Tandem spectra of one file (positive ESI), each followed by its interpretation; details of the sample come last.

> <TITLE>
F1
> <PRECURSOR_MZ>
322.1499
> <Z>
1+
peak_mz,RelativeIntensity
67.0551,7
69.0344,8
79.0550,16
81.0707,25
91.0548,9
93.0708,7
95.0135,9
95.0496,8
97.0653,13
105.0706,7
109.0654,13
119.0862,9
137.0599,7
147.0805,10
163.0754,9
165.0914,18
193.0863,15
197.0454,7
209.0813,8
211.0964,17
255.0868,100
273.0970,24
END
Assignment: Ion C13H24NO8+, likely [M+NH4]+ of C13H20O8; structure open. Collision energy 27.5.
Peak formulas, by exact mass: 67.0551: C5H7+; 69.0344: C4H5O+; 79.0550: C6H7+; 81.0707: C6H9+; 91.0548: C7H7+; 93.0708: C7H9+; 95.0135: C5H3O2+; 95.0496: C6H7O+; 97.0653: C6H9O+; 105.0706: C8H9+; 109.0654: C7H9O+; 119.0862: C9H11+; 137.0599: C8H9O2+; 147.0805: C10H11O+; 163.0754: C10H11O2+; 165.0914: C10H13O2+; 193.0863: C11H13O3+; 209.0813: C11H13O4+; 211.0964: C11H15O4+; 255.0868: C12H15O6+ (loss of CH9NO2); 273.0970: C12H17O7+ (loss of CH7NO)

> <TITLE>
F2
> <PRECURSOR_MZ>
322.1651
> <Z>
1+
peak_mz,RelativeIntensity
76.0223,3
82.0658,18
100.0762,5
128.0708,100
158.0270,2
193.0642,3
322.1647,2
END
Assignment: Ion C17H24NO5+, likely [M+H]+ of C17H23NO5; structure open. Collision energy 27.5.
Peak formulas, by exact mass: 82.0658: C5H8N+; 100.0762: C5H10NO+; 128.0708: C6H10NO2+; 322.1647: precursor

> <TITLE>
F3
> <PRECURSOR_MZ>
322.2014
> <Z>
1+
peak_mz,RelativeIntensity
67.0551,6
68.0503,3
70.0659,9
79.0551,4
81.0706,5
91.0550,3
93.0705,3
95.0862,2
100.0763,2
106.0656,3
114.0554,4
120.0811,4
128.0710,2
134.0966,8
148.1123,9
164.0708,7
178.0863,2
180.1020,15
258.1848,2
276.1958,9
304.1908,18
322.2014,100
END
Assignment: The ion is C18H28NO4+. Collision energy 27.5.
Peak formulas, by exact mass: 67.0551: C5H7+; 68.0503: C4H6N+; 70.0659: C4H8N+; 79.0551: C6H7+; 81.0706: C6H9+; 91.0550: C7H7+; 93.0705: C7H9+; 95.0862: C7H11+; 100.0763: C5H10NO+; 106.0656: C7H8N+; 114.0554: C5H8NO2+; 120.0811: C8H10N+; 128.0710: C6H10NO2+; 134.0966: C9H12N+; 148.1123: C10H14N+; 164.0708: C9H10NO2+; 178.0863: C10H12NO2+; 180.1020: C10H14NO2+; 258.1848: C17H24NO+ (loss of CH2O2 + H2O); 276.1958: C17H26NO2+ (loss of CH2O2); 304.1908: C18H26NO3+ (loss of H2O); 322.2014: precursor

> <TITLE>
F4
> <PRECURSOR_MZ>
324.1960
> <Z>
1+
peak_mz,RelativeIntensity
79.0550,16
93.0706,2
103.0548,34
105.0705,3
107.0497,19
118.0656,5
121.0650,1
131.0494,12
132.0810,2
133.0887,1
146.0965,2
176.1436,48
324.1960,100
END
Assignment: The ion is C21H26NO2+. Collision energy 27.5.
Peak formulas, by exact mass: 79.0550: C6H7+; 103.0548: C8H7+; 105.0705: C8H9+; 107.0497: C7H7O+; 118.0656: C8H8N+; 131.0494: C9H7O+; 176.1436: C12H18N+; 324.1960: precursor

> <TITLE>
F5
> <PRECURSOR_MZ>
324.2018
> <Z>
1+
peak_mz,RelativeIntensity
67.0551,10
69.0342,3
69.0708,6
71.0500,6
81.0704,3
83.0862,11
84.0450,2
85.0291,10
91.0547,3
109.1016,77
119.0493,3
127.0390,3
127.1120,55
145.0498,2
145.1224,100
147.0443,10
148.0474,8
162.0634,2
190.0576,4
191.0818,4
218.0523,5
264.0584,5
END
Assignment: Ion C14H30NO7+, likely [M+NH4]+ of C14H26O7; structure open. Likely class: Fatty Acyls. Collision energy 27.5.
Chance of each structure for C14H26O7 [M+NH4]+: CC(=O)CCCCC(C)OC1OC(CO)C(O)C(O)C1O (in silico) (0.09); CC(=O)CCCCCCOC1OC(CO)C(O)C(O)C1O (in silico) (0.05); CC(=O)C(C)CCCCOC1OC(CO)C(O)C(O)C1O (0.03); none of these (0.83)
Peak formulas, by exact mass: 67.0551: C5H7+; 69.0708: C5H9+; 71.0500: C4H7O+; 83.0862: C6H11+; 85.0291: C4H5O2+; 109.1016: C8H13+; 127.1120: C8H15O+; 145.1224: C8H17O2+; 147.0443: C9H7O2+

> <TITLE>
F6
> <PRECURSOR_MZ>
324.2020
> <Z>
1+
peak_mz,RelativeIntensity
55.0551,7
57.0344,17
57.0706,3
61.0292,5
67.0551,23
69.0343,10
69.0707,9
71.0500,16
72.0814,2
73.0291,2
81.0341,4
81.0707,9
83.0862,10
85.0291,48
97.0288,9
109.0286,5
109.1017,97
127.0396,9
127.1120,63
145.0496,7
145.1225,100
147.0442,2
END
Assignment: Level 3: related to the [M+NH4]+ ion of 2-(hydroxymethyl)-6-(6-hydroxy-6-methyl-3-propan-2-ylcyclohex-3-en-1-yl)oxyoxane-3,4,5-triol, CC(C)C1=CCC(C)(O)C(OC2OC(CO)C(O)C(O)C2O)C1, with -C2H2 (-26.0157 Da). Formula C14H26O7, [M+NH4]+. The link is tentative. Collision energy 27.5.
Peak formulas, by exact mass: 55.0551: C4H7+; 57.0706: C4H9+; 61.0292: C2H5O2+; 67.0551: C5H7+; 69.0343: C4H5O+; 69.0707: C5H9+; 81.0707: C6H9+; 83.0862: C6H11+; 85.0291: C4H5O2+; 97.0288: C5H5O2+; 109.1017: C8H13+; 127.0396: C6H7O3+; 127.1120: C8H15O+; 145.0496: C6H9O4+; 145.1225: C8H17O2+

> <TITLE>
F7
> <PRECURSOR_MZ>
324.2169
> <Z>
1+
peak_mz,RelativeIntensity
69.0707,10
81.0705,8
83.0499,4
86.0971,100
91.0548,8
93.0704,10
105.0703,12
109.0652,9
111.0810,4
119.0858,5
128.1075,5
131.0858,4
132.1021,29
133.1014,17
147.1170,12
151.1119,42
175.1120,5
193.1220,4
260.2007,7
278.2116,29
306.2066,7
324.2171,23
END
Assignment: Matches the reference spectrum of JA-L-Ile. Formula C18H29NO4, ion [M+H]+, structure CCC=CCC1C(=O)CCC1CC(=O)NC(C(=O)O)C(C)CC. Isomers are not excluded. Belongs to Carboxylic acids and derivatives. Collision energy 27.5.
Peak formulas, by exact mass: 69.0707: C5H9+; 81.0705: C6H9+; 83.0499: C5H7O+; 86.0971: C5H12N+; 91.0548: C7H7+; 93.0704: C7H9+; 105.0703: C8H9+; 109.0652: C7H9O+; 111.0810: C7H11O+; 119.0858: C9H11+; 128.1075: C7H14NO+; 131.0858: C10H11+; 132.1021: C6H14NO2+; 133.1014: C10H13+; 147.1170: C11H15+; 151.1119: C10H15O+; 175.1120: C12H15O+; 193.1220: C12H17O2+; 260.2007: C17H26NO+ (loss of CH2O2 + H2O); 278.2116: C17H28NO2+ (loss of CH2O2); 306.2066: C18H28NO3+ (loss of H2O); 324.2171: precursor

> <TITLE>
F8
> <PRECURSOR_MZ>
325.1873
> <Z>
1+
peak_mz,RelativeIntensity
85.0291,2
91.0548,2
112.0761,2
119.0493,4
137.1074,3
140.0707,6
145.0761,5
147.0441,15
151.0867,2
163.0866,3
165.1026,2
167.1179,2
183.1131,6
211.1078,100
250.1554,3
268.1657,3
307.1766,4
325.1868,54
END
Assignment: Best ion formula, uncertain: C15H25N4O4+. Collision energy 27.5.
Peak formulas, by exact mass: 119.0493: C8H7O+; 140.0707: C7H10NO2+; 145.0761: C9H9N2+; 147.0441: C9H7O2+; 183.1131: C9H15N2O2+; 211.1078: C10H15N2O3+; 325.1868: precursor

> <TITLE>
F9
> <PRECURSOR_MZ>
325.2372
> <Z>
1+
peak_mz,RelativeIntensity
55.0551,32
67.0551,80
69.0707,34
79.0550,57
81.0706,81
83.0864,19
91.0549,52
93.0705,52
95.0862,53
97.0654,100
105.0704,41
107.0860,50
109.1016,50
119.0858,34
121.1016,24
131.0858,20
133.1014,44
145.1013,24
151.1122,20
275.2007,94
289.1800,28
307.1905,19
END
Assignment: The ion is C19H33O4+. Collision energy 27.5.
Peak formulas, by exact mass: 55.0551: C4H7+; 67.0551: C5H7+; 69.0707: C5H9+; 79.0550: C6H7+; 81.0706: C6H9+; 83.0864: C6H11+; 91.0549: C7H7+; 93.0705: C7H9+; 95.0862: C7H11+; 97.0654: C6H9O+; 105.0704: C8H9+; 107.0860: C8H11+; 109.1016: C8H13+; 119.0858: C9H11+; 121.1016: C9H13+; 131.0858: C10H11+; 133.1014: C10H13+; 145.1013: C11H13+; 151.1122: C10H15O+; 275.2007: C18H27O2+ (loss of CH6O2)

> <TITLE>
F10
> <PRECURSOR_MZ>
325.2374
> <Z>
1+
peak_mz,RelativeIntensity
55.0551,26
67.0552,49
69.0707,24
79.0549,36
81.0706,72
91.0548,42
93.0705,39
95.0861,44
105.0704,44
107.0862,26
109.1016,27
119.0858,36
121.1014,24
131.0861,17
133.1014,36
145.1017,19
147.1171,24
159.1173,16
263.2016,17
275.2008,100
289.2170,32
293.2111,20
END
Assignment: The ion is C19H33O4+. Collision energy 27.5.
Peak formulas, by exact mass: 55.0551: C4H7+; 67.0552: C5H7+; 69.0707: C5H9+; 79.0549: C6H7+; 81.0706: C6H9+; 91.0548: C7H7+; 93.0705: C7H9+; 95.0861: C7H11+; 105.0704: C8H9+; 107.0862: C8H11+; 109.1016: C8H13+; 119.0858: C9H11+; 121.1014: C9H13+; 131.0861: C10H11+; 133.1014: C10H13+; 145.1017: C11H13+; 147.1171: C11H15+; 159.1173: C12H15+; 263.2016: C17H27O2+ (loss of C2H6O2); 275.2008: C18H27O2+ (loss of CH6O2); 289.2170: C19H29O2+ (loss of 2 H2O); 293.2111: C18H29O3+ (loss of CH4O)

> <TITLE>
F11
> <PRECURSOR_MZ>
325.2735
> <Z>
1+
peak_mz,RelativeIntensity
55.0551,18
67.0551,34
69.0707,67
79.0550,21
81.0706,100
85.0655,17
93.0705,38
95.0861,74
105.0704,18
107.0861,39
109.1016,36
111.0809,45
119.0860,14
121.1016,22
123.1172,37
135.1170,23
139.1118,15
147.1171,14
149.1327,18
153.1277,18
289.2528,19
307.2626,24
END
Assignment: The ion is C20H37O3+. Collision energy 27.5.
Peak formulas, by exact mass: 55.0551: C4H7+; 67.0551: C5H7+; 69.0707: C5H9+; 79.0550: C6H7+; 81.0706: C6H9+; 85.0655: C5H9O+; 93.0705: C7H9+; 95.0861: C7H11+; 105.0704: C8H9+; 107.0861: C8H11+; 109.1016: C8H13+; 111.0809: C7H11O+; 119.0860: C9H11+; 121.1016: C9H13+; 123.1172: C9H15+; 135.1170: C10H15+; 139.1118: C9H15O+; 147.1171: C11H15+; 149.1327: C11H17+; 153.1277: C10H17O+; 289.2528: C20H33O+ (loss of 2 H2O); 307.2626: C20H35O2+ (loss of H2O)

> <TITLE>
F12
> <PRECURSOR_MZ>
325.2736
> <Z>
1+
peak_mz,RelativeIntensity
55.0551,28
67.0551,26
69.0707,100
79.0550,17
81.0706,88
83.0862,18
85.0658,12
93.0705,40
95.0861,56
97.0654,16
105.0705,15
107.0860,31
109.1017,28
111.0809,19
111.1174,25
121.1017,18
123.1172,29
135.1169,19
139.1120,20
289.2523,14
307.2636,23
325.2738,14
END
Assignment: The ion is C20H37O3+. Collision energy 27.5.
Peak formulas, by exact mass: 55.0551: C4H7+; 67.0551: C5H7+; 69.0707: C5H9+; 79.0550: C6H7+; 81.0706: C6H9+; 83.0862: C6H11+; 85.0658: C5H9O+; 93.0705: C7H9+; 95.0861: C7H11+; 97.0654: C6H9O+; 105.0705: C8H9+; 107.0860: C8H11+; 109.1017: C8H13+; 111.0809: C7H11O+; 111.1174: C8H15+; 121.1017: C9H13+; 123.1172: C9H15+; 135.1169: C10H15+; 139.1120: C9H15O+; 289.2523: C20H33O+ (loss of 2 H2O); 307.2636: C20H35O2+ (loss of H2O); 325.2738: precursor

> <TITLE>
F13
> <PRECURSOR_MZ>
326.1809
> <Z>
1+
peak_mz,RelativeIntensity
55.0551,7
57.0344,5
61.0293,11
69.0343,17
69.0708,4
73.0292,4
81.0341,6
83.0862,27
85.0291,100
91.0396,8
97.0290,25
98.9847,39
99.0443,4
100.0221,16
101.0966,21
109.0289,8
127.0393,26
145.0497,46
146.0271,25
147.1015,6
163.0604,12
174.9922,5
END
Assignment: Ion C13H28NO8+, likely [M+NH4]+ of C13H24O8; structure open. Collision energy 27.5.
Peak formulas, by exact mass: 55.0551: C4H7+; 57.0344: C3H5O+; 61.0293: C2H5O2+; 69.0343: C4H5O+; 73.0292: C3H5O2+; 81.0341: C5H5O+; 83.0862: C6H11+; 85.0291: C4H5O2+; 91.0396: C3H7O3+; 97.0290: C5H5O2+; 99.0443: C5H7O2+; 101.0966: C6H13O+; 109.0289: C6H5O2+; 127.0393: C6H7O3+; 145.0497: C6H9O4+; 147.1015: C7H15O3+; 163.0604: C6H11O5+

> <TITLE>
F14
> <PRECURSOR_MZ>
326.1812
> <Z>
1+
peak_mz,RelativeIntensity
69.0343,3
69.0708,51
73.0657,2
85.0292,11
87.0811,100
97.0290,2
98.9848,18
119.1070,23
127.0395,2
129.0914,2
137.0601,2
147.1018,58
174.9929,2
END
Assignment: Ion C13H28NO8+, likely [M+NH4]+ of C13H24O8; structure open. Collision energy 27.5.
Peak formulas, by exact mass: 69.0708: C5H9+; 85.0292: C4H5O2+; 87.0811: C5H11O+; 119.1070: C6H15O2+; 147.1018: C7H15O3+

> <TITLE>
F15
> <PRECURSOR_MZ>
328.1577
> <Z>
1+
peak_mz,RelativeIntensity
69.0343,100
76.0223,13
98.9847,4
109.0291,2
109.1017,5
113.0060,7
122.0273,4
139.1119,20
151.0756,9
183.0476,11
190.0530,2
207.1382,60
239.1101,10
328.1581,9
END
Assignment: The ion is C16H26NO4S+. Likely class: Carboxylic acids and derivatives. Collision energy 27.5.
Peak formulas, by exact mass: 69.0343: C4H5O+; 76.0223: C2H6NS+; 109.1017: C8H13+; 113.0060: C5H5OS+; 122.0273: C3H8NO2S+; 139.1119: C9H15O+; 151.0756: C9H11O2+; 183.0476: C9H11O2S+; 207.1382: C13H19O2+; 239.1101: C13H19O2S+ (loss of C3H7NO2); 328.1581: precursor

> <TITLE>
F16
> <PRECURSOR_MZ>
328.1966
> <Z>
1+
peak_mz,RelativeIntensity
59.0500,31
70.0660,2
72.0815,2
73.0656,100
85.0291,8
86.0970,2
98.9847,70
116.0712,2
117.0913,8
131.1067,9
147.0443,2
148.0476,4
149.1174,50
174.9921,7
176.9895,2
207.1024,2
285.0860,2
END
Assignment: Ion C13H30NO8+, likely [M+NH4]+ of C13H26O8; structure open. Collision energy 27.5.
Peak formulas, by exact mass: 59.0500: C3H7O+; 73.0656: C4H9O+; 85.0291: C4H5O2+; 117.0913: C6H13O2+; 131.1067: C7H15O2+; 149.1174: C7H17O3+

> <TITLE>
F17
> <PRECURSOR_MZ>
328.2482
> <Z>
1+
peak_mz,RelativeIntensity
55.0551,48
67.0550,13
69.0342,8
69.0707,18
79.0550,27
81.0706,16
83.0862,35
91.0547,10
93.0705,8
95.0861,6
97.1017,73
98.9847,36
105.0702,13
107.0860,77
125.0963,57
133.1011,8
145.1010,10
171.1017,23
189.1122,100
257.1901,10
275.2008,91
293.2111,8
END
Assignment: The ion is C18H34NO4+. Collision energy 27.5.
Peak formulas, by exact mass: 55.0551: C4H7+; 67.0550: C5H7+; 69.0342: C4H5O+; 69.0707: C5H9+; 79.0550: C6H7+; 81.0706: C6H9+; 83.0862: C6H11+; 91.0547: C7H7+; 93.0705: C7H9+; 95.0861: C7H11+; 97.1017: C7H13+; 105.0702: C8H9+; 107.0860: C8H11+; 125.0963: C8H13O+; 133.1011: C10H13+; 145.1010: C11H13+; 171.1017: C9H15O3+; 189.1122: C9H17O4+; 257.1901: C18H25O+ (loss of H9NO3); 275.2008: C18H27O2+ (loss of 2 H2O + NH3); 293.2111: C18H29O3+ (loss of H2O + NH3)

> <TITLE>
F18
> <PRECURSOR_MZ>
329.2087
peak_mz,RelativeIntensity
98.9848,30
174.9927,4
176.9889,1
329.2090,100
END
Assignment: Unassigned. Collision energy 27.5.

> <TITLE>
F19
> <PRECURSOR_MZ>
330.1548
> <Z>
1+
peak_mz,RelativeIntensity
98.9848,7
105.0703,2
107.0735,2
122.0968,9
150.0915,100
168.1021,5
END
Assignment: Ion C15H24NO7+, likely [M+H]+ of C15H23NO7; structure open. Collision energy 27.5.
Peak formulas, by exact mass: 122.0968: C8H12N+; 150.0915: C9H12NO+; 168.1021: C9H14NO2+

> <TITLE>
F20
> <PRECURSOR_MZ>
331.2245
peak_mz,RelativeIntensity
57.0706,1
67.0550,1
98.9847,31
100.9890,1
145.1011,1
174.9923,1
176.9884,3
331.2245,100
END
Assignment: Not annotated. Collision energy 27.5.

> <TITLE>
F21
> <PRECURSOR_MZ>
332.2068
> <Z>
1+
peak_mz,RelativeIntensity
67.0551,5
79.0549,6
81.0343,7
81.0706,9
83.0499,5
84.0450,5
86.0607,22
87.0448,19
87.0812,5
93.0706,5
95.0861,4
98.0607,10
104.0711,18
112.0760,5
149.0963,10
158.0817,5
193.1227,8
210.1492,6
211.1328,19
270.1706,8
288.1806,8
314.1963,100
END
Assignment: Ion C16H30NO6+, likely [M+H]+ of C16H29NO6; structure open. Collision energy 27.5.
Peak formulas, by exact mass: 67.0551: C5H7+; 79.0549: C6H7+; 81.0343: C5H5O+; 81.0706: C6H9+; 83.0499: C5H7O+; 84.0450: C4H6NO+; 86.0607: C4H8NO+; 87.0448: C4H7O2+; 87.0812: C5H11O+; 93.0706: C7H9+; 95.0861: C7H11+; 98.0607: C5H8NO+; 104.0711: C4H10NO2+; 112.0760: C6H10NO+; 149.0963: C10H13O+; 158.0817: C7H12NO3+; 210.1492: C12H20NO2+; 211.1328: C12H19O3+; 270.1706: C14H24NO4+ (loss of C2H6O2); 288.1806: C14H26NO5+ (loss of C2H4O); 314.1963: C16H28NO5+ (loss of H2O)

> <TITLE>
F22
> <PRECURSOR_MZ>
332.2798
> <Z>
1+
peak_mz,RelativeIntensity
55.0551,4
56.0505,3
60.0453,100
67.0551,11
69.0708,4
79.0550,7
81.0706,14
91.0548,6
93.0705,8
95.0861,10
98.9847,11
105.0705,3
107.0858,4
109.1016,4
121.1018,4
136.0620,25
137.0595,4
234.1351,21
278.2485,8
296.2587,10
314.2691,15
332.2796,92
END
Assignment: Ion C18H38NO4+, likely [M+H]+ of C18H37NO4; structure open. Collision energy 27.5.
Chance of each structure for C18H37NO4 [M+H]+: OCC(O)CCCCCCCCCCC1CCC(O)C(CO)N1 (0.14); none of these (0.86)
Peak formulas, by exact mass: 55.0551: C4H7+; 60.0453: C2H6NO+; 67.0551: C5H7+; 69.0708: C5H9+; 79.0550: C6H7+; 81.0706: C6H9+; 91.0548: C7H7+; 93.0705: C7H9+; 95.0861: C7H11+; 278.2485: C18H32NO+ (loss of 3 H2O); 296.2587: C18H34NO2+ (loss of 2 H2O); 314.2691: C18H36NO3+ (loss of H2O); 332.2796: precursor

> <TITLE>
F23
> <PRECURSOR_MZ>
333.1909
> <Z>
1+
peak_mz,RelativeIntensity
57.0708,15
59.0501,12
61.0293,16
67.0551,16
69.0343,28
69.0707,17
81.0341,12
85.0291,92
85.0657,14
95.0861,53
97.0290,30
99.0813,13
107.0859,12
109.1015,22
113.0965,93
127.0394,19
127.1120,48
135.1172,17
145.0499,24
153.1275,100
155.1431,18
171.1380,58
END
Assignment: The ion is C16H29O7+. Collision energy 27.5.
Peak formulas, by exact mass: 57.0708: C4H9+; 59.0501: C3H7O+; 61.0293: C2H5O2+; 67.0551: C5H7+; 69.0343: C4H5O+; 69.0707: C5H9+; 81.0341: C5H5O+; 85.0291: C4H5O2+; 85.0657: C5H9O+; 95.0861: C7H11+; 97.0290: C5H5O2+; 99.0813: C6H11O+; 107.0859: C8H11+; 109.1015: C8H13+; 113.0965: C7H13O+; 127.0394: C6H7O3+; 127.1120: C8H15O+; 135.1172: C10H15+; 145.0499: C6H9O4+; 153.1275: C10H17O+; 155.1431: C10H19O+; 171.1380: C10H19O2+

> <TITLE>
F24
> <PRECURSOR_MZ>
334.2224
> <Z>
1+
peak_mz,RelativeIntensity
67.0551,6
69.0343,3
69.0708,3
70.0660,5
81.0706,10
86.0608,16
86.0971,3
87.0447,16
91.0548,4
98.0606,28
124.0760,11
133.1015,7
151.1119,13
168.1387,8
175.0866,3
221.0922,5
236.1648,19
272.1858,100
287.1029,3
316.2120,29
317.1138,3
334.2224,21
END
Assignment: Ion C16H32NO6+, likely [M+H]+ of C16H31NO6; structure open. Collision energy 27.5.
Peak formulas, by exact mass: 67.0551: C5H7+; 70.0660: C4H8N+; 81.0706: C6H9+; 86.0608: C4H8NO+; 87.0447: C4H7O2+; 91.0548: C7H7+; 98.0606: C5H8NO+; 124.0760: C7H10NO+; 133.1015: C10H13+; 151.1119: C10H15O+; 168.1387: C10H18NO+; 236.1648: C14H22NO2+ (loss of C2H10O4); 272.1858: C14H26NO4+ (loss of C2H6O2); 316.2120: C16H30NO5+ (loss of H2O); 334.2224: precursor

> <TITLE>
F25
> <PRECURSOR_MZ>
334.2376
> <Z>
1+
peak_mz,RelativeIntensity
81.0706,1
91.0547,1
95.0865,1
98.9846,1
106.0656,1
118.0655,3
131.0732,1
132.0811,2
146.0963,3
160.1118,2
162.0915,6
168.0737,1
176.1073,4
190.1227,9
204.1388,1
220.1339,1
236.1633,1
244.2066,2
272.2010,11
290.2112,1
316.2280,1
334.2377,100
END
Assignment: Ion C20H32NO3+, likely [M+H]+ of C20H31NO3; structure open. Collision energy 27.5.
Peak formulas, by exact mass: 81.0706: C6H9+; 91.0547: C7H7+; 95.0865: C7H11+; 106.0656: C7H8N+; 118.0655: C8H8N+; 131.0732: C9H9N+•; 132.0811: C9H10N+; 146.0963: C10H12N+; 160.1118: C11H14N+; 162.0915: C10H12NO+; 176.1073: C11H14NO+; 190.1227: C12H16NO+; 204.1388: C13H18NO+; 220.1339: C13H18NO2+; 244.2066: C17H26N+ (loss of C3H6O3); 272.2010: C18H26NO+ (loss of C2H6O2); 290.2112: C18H28NO2+ (loss of C2H4O); 316.2280: C20H30NO2+ (loss of H2O); 334.2377: precursor

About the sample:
Source given for the study: Robinia pseudoacacia
Mass spectrometer: Q Exactive
Title: Reference metabolome of Robinia pseudoacacia, several tissues, redundant spectra removed
